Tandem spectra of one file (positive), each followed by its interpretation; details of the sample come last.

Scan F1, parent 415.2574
55.0548	3
70.0655	11	C4H8N+
72.0811	100	C4H10N+
86.0966	6	C5H12N+
113.0421	7
116.0707	46	C5H10NO2+
128.1071	4	C7H14NO+
145.0141	2
163.0242	3
173.1287	10	C8H17N2O2+
183.1130	42	C9H15N2O2+
186.9678	2
201.1233	13	C9H17N2O3+
215.1391	24	C10H19N2O3+
229.1552	4
237.1595	3
282.1813	41	C14H24N3O3+
295.0102	2
357.2151	3
Annotation: Likely formula C19H34N4O6 ([M+H]+, ion C19H35N4O6+). Likely class: Polypeptides. Estimated probability 0.98. RT 3.4 min.
Possible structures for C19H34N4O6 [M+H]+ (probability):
0.16 CCC(C)C(N)C(=O)NC(CO)C(=O)NC(C(=O)N1CCCC1C(=O)O)C(C)C (in silico)
0.84 other

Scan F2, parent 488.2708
72.0812	7	C4H10N+
86.0966	100	C5H12N+
130.0498	16	C5H8NO3+
131.1180	5	C6H15N2O+
144.0659	4
147.0766	33	C5H11N2O3+
148.0605	5	C5H10NO4+
159.1140	5	C7H15N2O2+
161.0924	4	C6H13N2O3+
183.1133	6	C9H15N2O2+
187.1083	8	C8H15N2O3+
200.1395	19	C9H18N3O2+
201.1236	36	C9H17N2O3+
215.1417	3
228.1344	12	C10H18N3O3+
229.1184	20	C10H17N2O4+
242.1506	9	C11H20N3O3+
260.1614	17	C11H22N3O4+
261.1449	11	C11H21N2O5+
282.1825	3
341.2192	5	C16H29N4O4+
342.2039	6
Annotation: Likely formula C21H37N5O8 ([M+H]+, ion C21H38N5O8+). Estimated probability 0.95. RT 3.4 min.

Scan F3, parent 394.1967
72.0812	58	C4H10N+ valine immonium
84.0445	12	C4H6NO+
86.0966	10
102.0552	13	C4H8NO2+ from *C(N)CCC(=O)O
118.0863	11
120.0809	100	C8H10N+ phenylalanine immonium
138.0920	7	C8H12NO+
156.0779	3
156.1023	10	C8H14NO2+
162.1286	7
166.0865	92	C9H12NO2+ from *NC(Cc1ccccc1)C(=O)O
183.1131	69	C9H15N2O2+
185.1644	7
201.1236	76	C9H17N2O3+ from *C(NC(=O)C(N)CCC(=O)O)C(C)C
211.1081	11	C10H15N2O3+
216.0140	3
219.1504	4
229.1181	19	C10H17N2O4+ from *C(=O)C(NC(=O)C(N)CCC(=O)O)C(C)C
231.1143	7
248.0587	4
249.1243	7
265.1570	4
Annotation: Putatively Glu-Val-Phe (C19H27N3O6, [M+H]+): CC(C)C(NC(=O)C(N)CCC(=O)O)C(=O)NC(Cc1ccccc1)C(=O)O. RT 3.4 min.

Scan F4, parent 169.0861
69.0339	16	C4H5O+
70.0656	2
81.0700	6	C6H9+
83.0494	2
85.0649	9	C5H9O+
99.0805	15	C6H11O+
109.0650	43	C7H9O+
110.0602	2
111.0442	100	C6H7O2+
123.0805	48	C8H11O+
127.0755	60	C7H11O2+
128.0194	5
141.0910	2
151.0756	20	C9H11O2+
169.0860	67	precursor
Annotation: The ion is C9H13O3+. Estimated probability 1.00. RT 3.5 min.
Possible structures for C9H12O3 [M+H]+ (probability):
0.18 3-methyl-2-(3-oxobutyl)-2H-furan-5-one, CC(=O)CCC1OC(=O)C=C1C
0.04 Epoxyoxophorone, CC1(C)CC(=O)C2OC2(C)C1=O
0.03 2-(3-oxobutyl)cyclopentane-1,3-dione, CC(=O)CCC1C(=O)CCC1=O
0.03 CC(=O)CCC1=C(C)COC1=O (in silico)
0.72 other

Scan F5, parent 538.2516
86.0966	44	C5H12N+
106.0500	8	C3H8NO3+
120.0809	100	C8H10N+
127.0503	6	C5H7N2O2+
145.0607	3
173.0556	7	C6H9N2O4+
203.0660	3
221.0772	3
233.1652	63	C14H21N2O+
260.0882	11	C9H14N3O6+
261.1602	23	C15H21N2O2+
278.0996	4
286.1403	3
318.1820	5	C17H24N3O3+
433.2099	5
Annotation: Likely formula C24H35N5O9 ([M+H]+, ion C24H36N5O9+). Estimated probability 0.99. RT 3.5 min.

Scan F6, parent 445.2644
70.0655	4
72.0812	19	C4H10N+
86.0966	100	C5H12N+
102.0550	3
144.0662	5	C6H10NO3+
148.0600	9	C5H10NO4+
157.1339	34	C8H17N2O+
162.0762	14	C6H12NO4+
185.1287	30	C9H17N2O2+
185.1650	3
197.1287	3
199.1808	7	C11H23N2O+
203.1395	12	C9H19N2O3+
213.1601	6	C11H21N2O2+
215.1390	12	C10H19N2O3+
219.1348	3
227.1764	5	C12H23N2O2+
233.1499	2
243.1340	15	C11H19N2O4+
261.1450	36	C11H21N2O5+
298.2125	4	C15H28N3O3+
Annotation: Likely formula C20H36N4O7 ([M+H]+, ion C20H37N4O7+). Estimated probability 0.98. RT 3.6 min.

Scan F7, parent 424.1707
84.0446	17	C4H6NO+
86.0966	3
102.0551	4	C4H8NO2+
120.0810	100	C8H10N+
130.0501	14	C5H8NO3+
131.0493	4	C9H7O+
132.1023	3
136.0759	4
149.0599	4
166.0865	95	C9H12NO2+
168.0660	3
186.0916	18	C12H12NO+
232.0971	14	C13H14NO3+
241.0819	3
242.0659	2
265.1198	2
278.1027	9	C14H16NO5+
295.1292	30	C14H19N2O5+
424.1717	5	precursor
Annotation: Likely formula C19H25N3O8 ([M+H]+, ion C19H26N3O8+). Estimated probability 1.00. RT 3.6 min.
Possible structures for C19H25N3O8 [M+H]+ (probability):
0.17 NC(CCC(=O)NC(CCC(=O)NC(Cc1ccccc1)C(=O)O)C(=O)O)C(=O)O (in silico)
0.03 NC(CCC(=O)NC(CCC(=O)O)C(=O)NC(Cc1ccccc1)C(=O)O)C(=O)O (in silico)
0.80 other

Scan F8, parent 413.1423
120.0657	20	C4H10NO3+ from *NC(C(=O)O)C(C)O
136.0620	100	C5H6N5+ protonated adenine
162.0413	76	C6H4N5O+
268.1044	2
281.0997	76	C10H13N6O4+ from *n1cnc2c(NC(=O)NC(C(=O)O)C(C)O)ncnc21
Annotation: Putatively N6-Threonylcarbamoyladenosine (C15H20N6O8, [M+H]+): C1(O)C(O)C(CO)OC1n1cnc2c(NC(=O)NC(C(=O)O)C(C)O)ncnc21. RT 3.6 min.

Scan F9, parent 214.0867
131.9299	3
154.0653	42	C11H8N+
167.0734	2
168.0811	100	C12H10N+
168.1035	3
169.0889	7
170.0968	6	C12H12N+
172.0759	9	C11H10NO+
172.9778	2
196.0762	11	C13H10NO+
214.0869	34	precursor
Annotation: The ion is C13H12NO2+. Estimated probability 1.00. RT 3.6 min.

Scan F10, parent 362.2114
56.0501	9	C3H6N+
61.0112	2
71.0859	3
72.0812	4
86.0967	31	C5H12N+
104.0530	28	C4H10NS+
124.1122	2
143.1176	2
169.1339	12	C9H17N2O+
172.1157	43	C9H18NS+
217.1373	100	C10H21N2OS+
231.1705	6	C11H23N2O3+
245.1323	31	C11H21N2O2S+
249.1277	3
Annotation: Likely formula C16H31N3O4S ([M+H]+, ion C16H32N3O4S+). Estimated probability 0.99. RT 3.6 min.

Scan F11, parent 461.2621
72.0812	13	C4H10N+
74.0603	4	C3H8NO+
86.0966	100	C5H12N+
113.0420	11
132.1022	5	C6H14NO2+
134.0814	5	C5H12NO3+
148.0607	5	C5H10NO4+
173.1285	31	C8H17N2O2+
183.1129	4
187.1071	9	C8H15N2O3+
187.1444	7	C9H19N2O2+
197.1284	11	C10H17N2O2+
201.1236	34	C9H17N2O3+
210.0138	8
215.1034	8	C9H15N2O4+
215.1395	7	C10H19N2O3+
229.1193	11	C10H17N2O4+
233.1132	4
233.1500	5	C10H21N2O4+
243.1344	16	C11H19N2O4+
247.1297	6	C10H19N2O5+
261.1448	12	C11H21N2O5+
Annotation: Likely formula C20H36N4O8 ([M+H]+, ion C20H37N4O8+). Estimated probability 0.95. RT 3.6 min.

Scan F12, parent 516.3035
70.0655	4	C4H8N+
72.0812	13	C4H10N+
74.0604	12	C3H8NO+
101.0711	5	C4H9N2O+
116.0708	42	C5H10NO2+
128.1070	3
129.1023	4
155.1180	6	C8H15N2O+
173.1287	100	C8H17N2O2+
183.1128	7	C9H15N2O2+
193.0968	2
201.1235	50	C9H17N2O3+
215.1393	8	C10H19N2O3+
258.1449	4
284.1608	67	C13H22N3O4+
302.1713	24	C13H24N3O5+
316.1877	2
355.2345	5	C17H31N4O4+
373.2450	3
383.2292	32	C18H31N4O5+
401.2398	6	C18H33N4O6+
Annotation: Likely formula C23H41N5O8 ([M+H]+, ion C23H42N5O8+). Likely class: Carboxylic acids and derivatives. Estimated probability 0.99. RT 3.7 min.
Possible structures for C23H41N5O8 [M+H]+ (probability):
0.17 CC(C)C(NC(=O)C(N)C(C)O)C(=O)NC(C(=O)NC(C(=O)N1CCCC1C(=O)O)C(C)C)C(C)O (in silico)
0.83 other

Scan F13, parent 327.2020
70.0654	3
72.0813	2
73.0655	2
86.0964	3
87.0443	5	C4H7O2+
89.0598	100	C4H9O2+ from *CCOCCO
91.8887	3
113.0420	5
115.0379	3
128.1248	3
129.0371	3
130.0504	2
133.0861	62	C6H13O3+ from *CCOCCOCCO
147.0443	5	C9H7O2+
160.9442	2
165.0544	3
177.1125	12	C8H17O4+ from *CCOCCOCCOCCO
239.1482	3
265.2020	3
327.2025	9	precursor
Annotation: Best structure, with high confidence: heptaethylene glycol, OCCOCCOCCOCCOCCOCCOCCO (C14H30O8, [M+H]+). Estimated probability 0.95. RT 3.7 min.
Possible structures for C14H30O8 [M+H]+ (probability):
0.95 heptaethylene glycol, OCCOCCOCCOCCOCCOCCOCCO
0.05 other

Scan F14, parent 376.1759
69.0339	4
85.0286	27	C4H5O2+
97.0286	6	C5H5O2+
109.0286	3
120.0809	34	C8H10N+
121.0649	27	C8H9O+
127.0391	7	C6H7O3+
137.0599	4	C8H9O2+
145.0498	6	C6H9O4+
179.0702	3
214.1228	100	C14H16NO+
Annotation: The ion is C20H26NO6+. Estimated probability 1.00. RT 3.7 min.

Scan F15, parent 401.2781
72.0812	36	C4H10N+
86.0966	100	C5H12N+
175.1079	22	C7H15N2O3+
185.1651	22	C10H21N2O+
189.1238	14	C8H17N2O3+
199.1807	50	C11H23N2O+
213.1600	15	C11H21N2O2+
227.1757	26	C12H23N2O2+
326.2445	3
Annotation: Likely formula C19H36N4O5 ([M+H]+, ion C19H37N4O5+). Estimated probability 0.96. RT 3.7 min.

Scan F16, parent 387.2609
69.0707	2
72.0812	22	C4H10N+
86.0966	100	C5H12N+
116.0709	2
129.1025	4
143.1179	11	C7H15N2O+
157.0978	7	C7H13N2O2+
171.1127	7	C8H15N2O2+
225.1608	4	C12H21N2O2+
231.1705	11	C11H23N2O3+
270.1817	13	C13H24N3O3+
288.1944	3
387.2632	3	precursor
Annotation: Likely formula C18H34N4O5 ([M+H]+, ion C18H35N4O5+). Likely class: Polypeptides. Estimated probability 0.98. RT 3.7 min.

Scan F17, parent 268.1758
57.0340	3
61.0289	7	C2H5O2+
69.0339	7	C4H5O+
73.0288	4
81.0337	2
85.0286	100	C4H5O2+
91.0391	8	C3H7O3+
97.0285	22	C5H5O2+
99.0442	4	C5H7O2+
109.0284	6	C6H5O2+
113.0420	16
115.0380	9
127.0391	36	C6H7O3+
136.0619	9
145.0497	58	C6H9O4+
151.9836	3
155.9947	3
163.0602	11
178.0861	6
Annotation: Likely formula C11H22O6 ([M+NH4]+, ion C11H26NO6+). Estimated probability 0.98. RT 3.7 min.
Possible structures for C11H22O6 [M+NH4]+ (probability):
0.29 pentyl glucoside, CCCCCOC1OC(CO)C(O)C(O)C1O
0.14 2-(hydroxymethyl)-6-(3-methylbutoxy)oxane-3,4,5-triol, CC(C)CCOC1OC(CO)C(O)C(O)C1O
0.07 2-Methylbutyl beta-glucopyranoside, CCC(C)COC1OC(CO)C(O)C(O)C1O
0.04 2-pentanol-2-O-beta-d-glucopyranoside, CCCC(C)OC1OC(CO)C(O)C(O)C1O
0.46 other

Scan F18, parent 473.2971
55.0546	2
64.0652	2
64.9527	3
70.0655	4	C4H8N+
72.0812	52	C4H10N+
86.0966	100	C5H12N+
94.9169	2
147.1183	3
148.0606	28	C5H10NO4+
184.9848	3
185.1652	9	C10H21N2O+
186.1087	3
199.1807	67	C11H23N2O+
203.0275	2
213.1594	3
227.1755	49	C12H23N2O2+
238.9369	3
247.1290	79	C10H19N2O5+
326.2446	11	C17H32N3O3+
473.2971	5	precursor
Annotation: Likely formula C22H40N4O7 ([M+H]+, ion C22H41N4O7+). Estimated probability 0.97. RT 3.7 min.

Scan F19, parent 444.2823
72.0811	8	C4H10N+
86.0966	51	C5H12N+
89.0711	45	C3H9N2O+
132.1019	4	C6H14NO2+
166.0497	13	C8H8NO3+
172.1083	3
183.0765	40	C8H11N2O3+
197.1300	2
200.1031	100	C8H14N3O3+
228.1349	3
245.1864	22	C12H25N2O3+
268.1648	3
285.1942	2
313.1868	14	C14H25N4O4+
Annotation: Likely formula C20H37N5O6 ([M+H]+, ion C20H38N5O6+). Estimated probability 0.99. RT 3.7 min.
Possible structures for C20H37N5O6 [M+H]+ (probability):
0.07 CC(C)CC(NC(=O)C(CC(C)C)NC(=O)C(CCC(N)=O)NC(=O)C(C)N)C(=O)O (in silico)
0.03 CCC(C)C(NC(=O)C(CC(C)C)NC(=O)C(CCC(N)=O)NC(=O)C(C)N)C(=O)O (in silico)
0.90 other

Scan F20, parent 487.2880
84.0448	10	C4H6NO+
86.0966	100	C5H12N+
102.0552	13	C4H8NO2+
141.0658	10	C6H9N2O2+
143.1181	39	C7H15N2O+
169.0610	13	C7H9N2O3+
171.1130	11	C8H15N2O2+
172.0716	17	C6H10N3O3+
186.0877	62	C7H12N3O3+
222.1242	11	C11H16N3O2+
225.0992	27	C9H13N4O3+
226.0824	15	C9H12N3O4+
228.1359	14
240.1350	17	C11H18N3O3+
243.1090	95	C9H15N4O4+
245.1861	10	C12H25N2O3+
293.1615	21	C14H21N4O3+
310.1864	37	C13H28NO7+
311.1717	54	C14H23N4O4+
328.1992	21	C14H26N5O4+
338.1833	20	C15H24N5O4+
356.1935	22	C15H26N5O5+
Annotation: Likely formula C21H38N6O7 ([M+H]+, ion C21H39N6O7+). Estimated probability 0.96. RT 3.8 min.

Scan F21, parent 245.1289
86.0966	6	C5H12N+
116.0708	2
130.0653	7	C9H8N+
132.1021	4
144.0808	3
146.0602	6	C9H8NO+
158.0965	2
167.0730	3
168.0809	19	C12H10N+
170.0967	2
172.1123	26	C12H14N+
182.0966	77	C13H12N+
184.1123	3
186.0914	3
188.0708	15	C11H10NO2+
210.0916	8	C14H12NO+
228.1022	100	C14H14NO2+
245.1288	13	precursor
Annotation: The ion is C14H17N2O2+. Estimated probability 1.00. RT 3.8 min.

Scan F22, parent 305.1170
58.0657	7
72.0813	2
73.0110	18	C3H5S+
84.0446	22	C4H6NO+
87.0266	3	C4H7S+
99.0264	7	C5H7S+
116.0531	4	C5H10NS+
130.0501	8	C5H8NO3+
159.0477	100	C7H11O2S+
170.0818	3	C8H12NO3+
176.0742	45	C7H14NO2S+
305.1165	4	precursor
Annotation: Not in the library, but it fragments like Glutamyl-S-allylcysteine (C=CCSCC(NC(=O)CCC(N)C(=O)O)C(=O)O) offset by +14.0157 = +CH2. That gives C12H20N2O5S ([M+H]+). Probably one more CH2 (methylated form or homolog); the site is not known. Treat the relationship as a lead only. RT 3.8 min.

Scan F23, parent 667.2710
84.0446	4
130.0500	3
146.0603	14	C9H8NO+
159.0919	8	C10H11N2+
188.0708	100	C11H10NO2+
205.0971	33	C11H13N2O2+
225.1012	3
317.1124	3
334.1404	39	C16H20N3O5+
Annotation: The ion is C32H39N6O10+. Estimated probability 1.00. RT 3.8 min.
Possible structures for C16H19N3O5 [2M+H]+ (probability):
0.30 Golotimod, NC(CCC(=O)NC(Cc1c[nH]c2ccccc12)C(=O)O)C(=O)O
0.70 other

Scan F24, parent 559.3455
60.0450	5	C2H6NO+
72.0812	29	C4H10N+
84.0446	38	C4H6NO+
86.0966	49	C5H12N+
101.0711	100	C4H9N2O+
106.0500	24	C3H8NO3+
129.0661	5	C5H9N2O2+
129.1023	6	C6H13N2O+
185.1649	46	C10H21N2O+
186.1242	11	C8H16N3O2+
196.1449	13	C10H18N3O+
197.1288	18	C10H17N2O2+
213.1600	30	C11H21N2O2+
214.1199	10
214.1553	14	C10H20N3O2+
224.1396	5	C11H18N3O2+
242.1500	22	C11H20N3O3+
327.2036	6	C15H27N4O4+
329.1825	13	C14H25N4O5+
341.2188	55	C16H29N4O4+
347.1936	8	C14H27N4O6+
454.3032	8	C22H40N5O5+
Annotation: Likely formula C25H46N6O8 ([M+H]+, ion C25H47N6O8+). Estimated probability 1.00. RT 3.8 min.

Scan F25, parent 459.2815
70.0655	5	C4H8N+
72.0812	36	C4H10N+
86.0966	100	C5H12N+
185.1651	45	C10H21N2O+
199.1800	6	C11H23N2O+
213.1250	11
213.1600	37	C11H21N2O2+
227.1761	3
247.1292	37	C10H19N2O5+
326.2453	4
Annotation: Likely formula C21H38N4O7 ([M+H]+, ion C21H39N4O7+). Estimated probability 0.97. RT 3.9 min.

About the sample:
Acquired on: Q Exactive
Method: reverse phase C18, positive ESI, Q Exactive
Material: Onions
Extract: methanol-water 1:1
Title: Burger ingredients common human diet
MassIVE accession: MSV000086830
